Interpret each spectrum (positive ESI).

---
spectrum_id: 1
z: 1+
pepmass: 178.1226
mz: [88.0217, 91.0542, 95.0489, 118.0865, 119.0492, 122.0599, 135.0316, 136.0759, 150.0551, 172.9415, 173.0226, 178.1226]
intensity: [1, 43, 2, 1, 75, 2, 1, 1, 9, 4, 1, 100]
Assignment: Composition C11H16NO+; not identified further. It comes off at 3.7 min.
Chance of each structure for C11H16NO [M]+: [(E)-2-(4-hydroxyphenyl)ethenyl]-trimethylazanium, C[N+](C)(C)C=Cc1ccc(O)cc1, p=12% | trimethyl(phenacyl)azanium, C[N+](C)(C)CC(=O)c1ccccc1, p=10% | trimethyl-(4-methylbenzoyl)azanium, Cc1ccc(C(=O)[N+](C)(C)C)cc1, p=6% | (2-formylphenyl)methyl-trimethylazanium, C[N+](C)(C)Cc1ccccc1C=O, p=5% | none of these, p=67%
Peak assignments: 91.0542 = C7H7+ (loss of C4H9NO) | 119.0492 = C8H7O+ (loss of C3H9N) | 178.1226 = C11H16NO+ precursor

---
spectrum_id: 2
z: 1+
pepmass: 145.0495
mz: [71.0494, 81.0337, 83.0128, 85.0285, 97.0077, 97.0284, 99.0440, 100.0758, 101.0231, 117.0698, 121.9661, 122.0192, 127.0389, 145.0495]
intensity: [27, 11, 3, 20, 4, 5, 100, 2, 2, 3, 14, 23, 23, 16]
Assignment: Composition C6H9O4+; not identified further. It comes off at 3.7 min.
Peak assignments: 71.0494 = C4H7O+ (loss of C2H2O3) | 81.0337 = C5H5O+ (loss of CH2O2 + H2O) | 85.0285 = C4H5O2+ (loss of C2H4O2) | 97.0284 = C5H5O2+ (loss of CH4O2) | 99.0440 = C5H7O2+ (loss of CH2O2) | 127.0389 = C6H7O3+ (loss of H2O) | 145.0495 = C6H9O4+ precursor

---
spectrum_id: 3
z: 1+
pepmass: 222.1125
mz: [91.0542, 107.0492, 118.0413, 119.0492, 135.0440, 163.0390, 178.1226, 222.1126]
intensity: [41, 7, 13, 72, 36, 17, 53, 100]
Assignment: Composition C12H16NO3+; not identified further. It comes off at 3.8 min.
Peak assignments: 91.0542 = C7H7+ | 107.0492 = C7H7O+ | 118.0413 = C8H6O+• | 119.0492 = C8H7O+ | 135.0440 = C8H7O2+ (loss of C4H9NO) | 163.0390 = C9H7O3+ (loss of C3H9N) | 178.1226 = C11H16NO+ (loss of CO2) | 222.1126 = C12H16NO3+ precursor

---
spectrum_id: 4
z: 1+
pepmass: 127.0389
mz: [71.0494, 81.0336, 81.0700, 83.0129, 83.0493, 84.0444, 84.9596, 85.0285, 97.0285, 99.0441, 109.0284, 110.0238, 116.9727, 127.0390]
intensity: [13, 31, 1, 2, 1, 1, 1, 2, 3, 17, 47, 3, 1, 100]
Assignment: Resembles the [M+H]+ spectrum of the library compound (Cc1cc(O)c(C)o1, m/z 113.0597); the precursor differs by +O -H2. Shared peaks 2, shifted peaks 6. Formula C6H6O3, [M+H]+. Most simply CH2 oxidized to a carbonyl, position undetermined. The scaffold is a hypothesis. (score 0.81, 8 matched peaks). It comes off at 3.8 min.
Peak assignments: 71.0494 = C4H7O+ (loss of C2O2) | 81.0336 = C5H5O+ (loss of CH2O2) | 83.0129 = C4H3O2+ (loss of C2H4O) | 85.0285 = C4H5O2+ (loss of C2H2O) | 99.0441 = C5H7O2+ (loss of CO) | 109.0284 = C6H5O2+ (loss of H2O) | 127.0390 = C6H7O3+ precursor

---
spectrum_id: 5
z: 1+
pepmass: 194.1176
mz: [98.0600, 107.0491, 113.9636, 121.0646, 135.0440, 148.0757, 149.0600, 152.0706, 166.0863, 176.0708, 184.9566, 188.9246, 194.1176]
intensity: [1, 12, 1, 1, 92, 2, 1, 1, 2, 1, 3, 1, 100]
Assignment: Composition C11H16NO2+; not identified further. It comes off at 3.8 min.
Peak assignments: 107.0491 = C7H7O+ (loss of C4H9NO) | 135.0440 = C8H7O2+ (loss of C3H9N) | 194.1176 = C11H16NO2+ precursor

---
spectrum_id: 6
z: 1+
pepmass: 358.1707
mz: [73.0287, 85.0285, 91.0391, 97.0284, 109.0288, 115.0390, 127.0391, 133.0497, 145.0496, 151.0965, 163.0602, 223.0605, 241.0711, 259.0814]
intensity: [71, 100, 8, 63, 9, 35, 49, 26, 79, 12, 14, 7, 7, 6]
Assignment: C13H28NO10+; most likely C13H24O10 as [M+NH4]+. No structure assigned. It comes off at 3.8 min.
Chance of each structure for C13H24O10 [M+NH4]+: Gaultherioside, CCOC1OC(COC2OCC(O)C(O)C2O)C(O)C(O)C1O, p=56% | CCOC1OCC(O)C(O)C1OC1OC(CO)C(O)C(O)C1O, p=4% | none of these, p=40%
Peak assignments: 73.0287 = C3H5O2+ | 85.0285 = C4H5O2+ | 91.0391 = C3H7O3+ | 97.0284 = C5H5O2+ | 109.0288 = C6H5O2+ | 115.0390 = C5H7O3+ | 127.0391 = C6H7O3+ | 133.0497 = C5H9O4+ | 145.0496 = C6H9O4+ | 151.0965 = C6H15O4+ | 163.0602 = C6H11O5+ | 241.0711 = C11H13O6+ | 259.0814 = C11H15O7+ (loss of C2H13NO3)

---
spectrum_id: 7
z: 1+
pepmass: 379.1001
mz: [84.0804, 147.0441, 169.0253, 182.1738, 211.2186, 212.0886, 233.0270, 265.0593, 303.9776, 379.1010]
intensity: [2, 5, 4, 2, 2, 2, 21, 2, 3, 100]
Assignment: No annotation. It comes off at 3.8 min.

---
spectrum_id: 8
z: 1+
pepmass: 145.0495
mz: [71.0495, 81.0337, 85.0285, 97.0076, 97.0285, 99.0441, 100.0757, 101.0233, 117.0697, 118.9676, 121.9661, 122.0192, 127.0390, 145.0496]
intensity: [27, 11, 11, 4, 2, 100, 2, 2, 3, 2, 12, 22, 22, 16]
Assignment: Composition C6H9O4+; not identified further. It comes off at 3.9 min.
Peak assignments: 71.0495 = C4H7O+ (loss of C2H2O3) | 81.0337 = C5H5O+ (loss of CH2O2 + H2O) | 85.0285 = C4H5O2+ (loss of C2H4O2) | 99.0441 = C5H7O2+ (loss of CH2O2) | 127.0390 = C6H7O3+ (loss of H2O) | 145.0496 = C6H9O4+ precursor

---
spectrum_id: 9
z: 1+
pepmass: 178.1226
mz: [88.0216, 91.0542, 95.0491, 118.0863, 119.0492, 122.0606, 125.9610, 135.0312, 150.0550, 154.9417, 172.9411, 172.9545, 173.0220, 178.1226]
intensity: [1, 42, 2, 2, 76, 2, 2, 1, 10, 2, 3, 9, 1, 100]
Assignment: Composition C11H16NO+; not identified further. It comes off at 3.9 min.
Chance of each structure for C11H16NO [M]+: [(E)-2-(4-hydroxyphenyl)ethenyl]-trimethylazanium, C[N+](C)(C)C=Cc1ccc(O)cc1, p=12% | trimethyl(phenacyl)azanium, C[N+](C)(C)CC(=O)c1ccccc1, p=10% | trimethyl-(4-methylbenzoyl)azanium, Cc1ccc(C(=O)[N+](C)(C)C)cc1, p=6% | (2-formylphenyl)methyl-trimethylazanium, C[N+](C)(C)Cc1ccccc1C=O, p=5% | none of these, p=67%
Peak assignments: 91.0542 = C7H7+ (loss of C4H9NO) | 119.0492 = C8H7O+ (loss of C3H9N) | 178.1226 = C11H16NO+ precursor

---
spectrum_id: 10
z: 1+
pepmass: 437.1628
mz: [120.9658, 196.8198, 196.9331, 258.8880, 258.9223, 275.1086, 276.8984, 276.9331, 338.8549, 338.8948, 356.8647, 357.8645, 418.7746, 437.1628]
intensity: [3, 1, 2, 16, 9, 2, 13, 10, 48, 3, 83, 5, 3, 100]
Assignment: Not annotated. It comes off at 3.9 min.

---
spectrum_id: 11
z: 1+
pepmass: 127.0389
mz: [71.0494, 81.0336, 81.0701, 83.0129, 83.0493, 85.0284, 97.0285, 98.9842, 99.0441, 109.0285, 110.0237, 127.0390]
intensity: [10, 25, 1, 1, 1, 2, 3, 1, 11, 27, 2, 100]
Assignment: Composition C6H7O3+; not identified further. It comes off at 3.9 min.
Peak assignments: 71.0494 = C4H7O+ (loss of C2O2) | 81.0336 = C5H5O+ (loss of CH2O2) | 85.0284 = C4H5O2+ (loss of C2H2O) | 97.0285 = C5H5O2+ (loss of CH2O) | 99.0441 = C5H7O2+ (loss of CO) | 109.0285 = C6H5O2+ (loss of H2O) | 127.0390 = C6H7O3+ precursor

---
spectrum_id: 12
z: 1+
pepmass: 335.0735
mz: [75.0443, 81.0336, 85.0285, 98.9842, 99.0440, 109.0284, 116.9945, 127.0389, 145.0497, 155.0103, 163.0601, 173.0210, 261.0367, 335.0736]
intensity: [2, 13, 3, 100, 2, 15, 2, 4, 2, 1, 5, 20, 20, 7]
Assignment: C9H20O11P+; most likely C9H19O11P as [M+H]+. No structure assigned. It comes off at 3.9 min.
Chance of each structure for C9H19O11P [M+H]+: Glycerylphosphoinositol, O=P(O)(OCC(O)CO)OC1C(O)C(O)C(O)C(O)C1O, p=39% | O=P(O)(OCC(O)CO)OC1OC(CO)C(O)C(O)C1O, p=4% | O=P(O)(OC(CO)CO)OC1C(O)C(O)C(O)C(O)C1O (in silico), p=3% | none of these, p=54%
Peak assignments: 81.0336 = C5H5O+ | 98.9842 = H4O4P+ | 109.0284 = C6H5O2+ | 163.0601 = C6H11O5+ | 173.0210 = C3H10O6P+ | 261.0367 = C6H14O9P+ (loss of C3H6O2) | 335.0736 = C9H20O11P+ precursor

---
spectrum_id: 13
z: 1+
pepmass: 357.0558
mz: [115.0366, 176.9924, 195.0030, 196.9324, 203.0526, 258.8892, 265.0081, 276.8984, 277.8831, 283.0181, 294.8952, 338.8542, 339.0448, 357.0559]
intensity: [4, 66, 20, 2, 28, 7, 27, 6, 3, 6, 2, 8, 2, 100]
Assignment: C9H19NaO11P+; most likely C9H19O11P as [M+Na]+. No structure assigned. It comes off at 3.9 min.
Chance of each structure for C9H19O11P [M+Na]+: Glycerylphosphoinositol, O=P(O)(OCC(O)CO)OC1C(O)C(O)C(O)C(O)C1O, p=40% | O=P(O)(OC(CO)CO)OC1C(O)C(O)C(O)C(O)C1O (in silico), p=5% | O=P(O)(OCC(O)CO)OC1OC(CO)C(O)C(O)C1O, p=4% | none of these, p=51%
Peak assignments: 115.0366 = C3H8NaO3+ | 176.9924 = C3H7NaO5P+ | 195.0030 = C3H9NaO6P+ | 203.0526 = C6H12NaO6+ | 265.0081 = C6H11NaO8P+ (loss of C3H8O3) | 283.0181 = C6H13NaO9P+ (loss of C3H6O2) | 357.0559 = C9H19NaO11P+ precursor

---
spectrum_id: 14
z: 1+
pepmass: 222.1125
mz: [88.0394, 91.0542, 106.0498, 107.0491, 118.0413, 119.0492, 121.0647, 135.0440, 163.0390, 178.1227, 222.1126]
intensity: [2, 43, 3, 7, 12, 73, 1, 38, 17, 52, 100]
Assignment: Composition C12H16NO3+; not identified further. It comes off at 4.0 min.
Peak assignments: 91.0542 = C7H7+ | 106.0498 = C3H8NO3+ | 107.0491 = C7H7O+ | 118.0413 = C8H6O+• | 119.0492 = C8H7O+ | 135.0440 = C8H7O2+ (loss of C4H9NO) | 163.0390 = C9H7O3+ (loss of C3H9N) | 178.1227 = C11H16NO+ (loss of CO2) | 222.1126 = C12H16NO3+ precursor

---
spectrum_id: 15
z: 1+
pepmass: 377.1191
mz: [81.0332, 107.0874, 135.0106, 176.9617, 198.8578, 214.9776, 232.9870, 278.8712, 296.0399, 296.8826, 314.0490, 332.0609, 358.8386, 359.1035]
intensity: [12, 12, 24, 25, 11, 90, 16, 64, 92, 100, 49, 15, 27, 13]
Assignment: No annotation. It comes off at 4.0 min.

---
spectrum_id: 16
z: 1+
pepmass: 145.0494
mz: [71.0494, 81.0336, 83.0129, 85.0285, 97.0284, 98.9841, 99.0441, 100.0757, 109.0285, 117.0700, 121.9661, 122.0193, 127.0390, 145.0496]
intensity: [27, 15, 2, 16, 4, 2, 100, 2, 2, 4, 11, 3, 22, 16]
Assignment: Composition C6H9O4+; not identified further. It comes off at 4.0 min.
Peak assignments: 71.0494 = C4H7O+ (loss of C2H2O3) | 81.0336 = C5H5O+ (loss of CH2O2 + H2O) | 85.0285 = C4H5O2+ (loss of C2H4O2) | 97.0284 = C5H5O2+ (loss of CH4O2) | 99.0441 = C5H7O2+ (loss of CH2O2) | 127.0390 = C6H7O3+ (loss of H2O) | 145.0496 = C6H9O4+ precursor

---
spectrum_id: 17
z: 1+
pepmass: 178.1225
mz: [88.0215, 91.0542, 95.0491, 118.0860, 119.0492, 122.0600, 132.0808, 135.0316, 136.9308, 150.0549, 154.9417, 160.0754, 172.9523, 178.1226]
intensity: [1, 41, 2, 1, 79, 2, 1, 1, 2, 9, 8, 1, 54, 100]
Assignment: Composition C11H16NO+; not identified further. It comes off at 4.0 min.
Chance of each structure for C11H16NO [M]+: (2-formylphenyl)methyl-trimethylazanium, C[N+](C)(C)Cc1ccccc1C=O, p=25% | [(E)-2-(4-hydroxyphenyl)ethenyl]-trimethylazanium, C[N+](C)(C)C=Cc1ccc(O)cc1, p=6% | trimethyl(phenacyl)azanium, C[N+](C)(C)CC(=O)c1ccccc1, p=5% | trimethyl-(4-methylbenzoyl)azanium, Cc1ccc(C(=O)[N+](C)(C)C)cc1, p=4% | none of these, p=60%
Peak assignments: 91.0542 = C7H7+ (loss of C4H9NO) | 119.0492 = C8H7O+ (loss of C3H9N) | 178.1226 = C11H16NO+ precursor

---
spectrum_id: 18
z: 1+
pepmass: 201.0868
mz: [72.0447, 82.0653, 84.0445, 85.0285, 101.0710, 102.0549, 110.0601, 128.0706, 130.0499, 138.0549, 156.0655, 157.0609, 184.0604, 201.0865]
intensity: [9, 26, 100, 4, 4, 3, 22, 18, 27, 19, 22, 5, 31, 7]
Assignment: Composition C8H13N2O4+; not identified further. It comes off at 4.0 min.
Peak assignments: 72.0447 = C3H6NO+ | 82.0653 = C5H8N+ | 84.0445 = C4H6NO+ | 85.0285 = C4H5O2+ | 110.0601 = C6H8NO+ (loss of C2H5NO3) | 128.0706 = C6H10NO2+ (loss of C2H3NO2) | 130.0499 = C5H8NO3+ (loss of C3H5NO) | 138.0549 = C7H8NO2+ (loss of CH5NO2) | 156.0655 = C7H10NO3+ (loss of CH3NO) | 157.0609 = C6H9N2O3+ (loss of C2H4O) | 184.0604 = C8H10NO4+ (loss of NH3) | 201.0865 = C8H13N2O4+ precursor

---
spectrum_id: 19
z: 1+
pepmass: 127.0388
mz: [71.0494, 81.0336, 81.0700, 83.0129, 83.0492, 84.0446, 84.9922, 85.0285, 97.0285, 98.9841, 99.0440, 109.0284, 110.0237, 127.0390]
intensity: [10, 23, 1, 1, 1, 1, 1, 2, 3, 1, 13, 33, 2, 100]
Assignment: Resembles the [M+H]+ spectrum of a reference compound (Cc1cc(O)c(C)o1, m/z 113.0597); the precursor differs by +O -H2. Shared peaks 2, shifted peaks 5. So [M+H]+ of C6H6O3. Most simply CH2 oxidized to a carbonyl, position undetermined. The scaffold is a hypothesis. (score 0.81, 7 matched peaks). It comes off at 4.1 min.
Peak assignments: 71.0494 = C4H7O+ (loss of C2O2) | 81.0336 = C5H5O+ (loss of CH2O2) | 83.0129 = C4H3O2+ (loss of C2H4O) | 84.9922 = C3HO3+ (loss of C3H6) | 85.0285 = C4H5O2+ (loss of C2H2O) | 99.0440 = C5H7O2+ (loss of CO) | 109.0284 = C6H5O2+ (loss of H2O) | 127.0390 = C6H7O3+ precursor

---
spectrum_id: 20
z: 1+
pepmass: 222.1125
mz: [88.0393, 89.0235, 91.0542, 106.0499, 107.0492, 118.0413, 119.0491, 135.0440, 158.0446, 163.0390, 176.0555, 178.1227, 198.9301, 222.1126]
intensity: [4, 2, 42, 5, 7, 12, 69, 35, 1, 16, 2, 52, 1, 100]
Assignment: Composition C12H16NO3+; not identified further. It comes off at 4.1 min.
Peak assignments: 88.0393 = C3H6NO2+ | 91.0542 = C7H7+ | 106.0499 = C3H8NO3+ | 107.0492 = C7H7O+ | 118.0413 = C8H6O+• | 119.0491 = C8H7O+ | 135.0440 = C8H7O2+ (loss of C4H9NO) | 163.0390 = C9H7O3+ (loss of C3H9N) | 178.1227 = C11H16NO+ (loss of CO2) | 222.1126 = C12H16NO3+ precursor

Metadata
Species: Solanum lycopersicum
Mass spectrometer: Q Exactive
Time: 48h
Material: Seedling
Extract: methanol-water (1:1)
Method: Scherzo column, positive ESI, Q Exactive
Dataset: Tomato Endophyte Positive Mode
Accession: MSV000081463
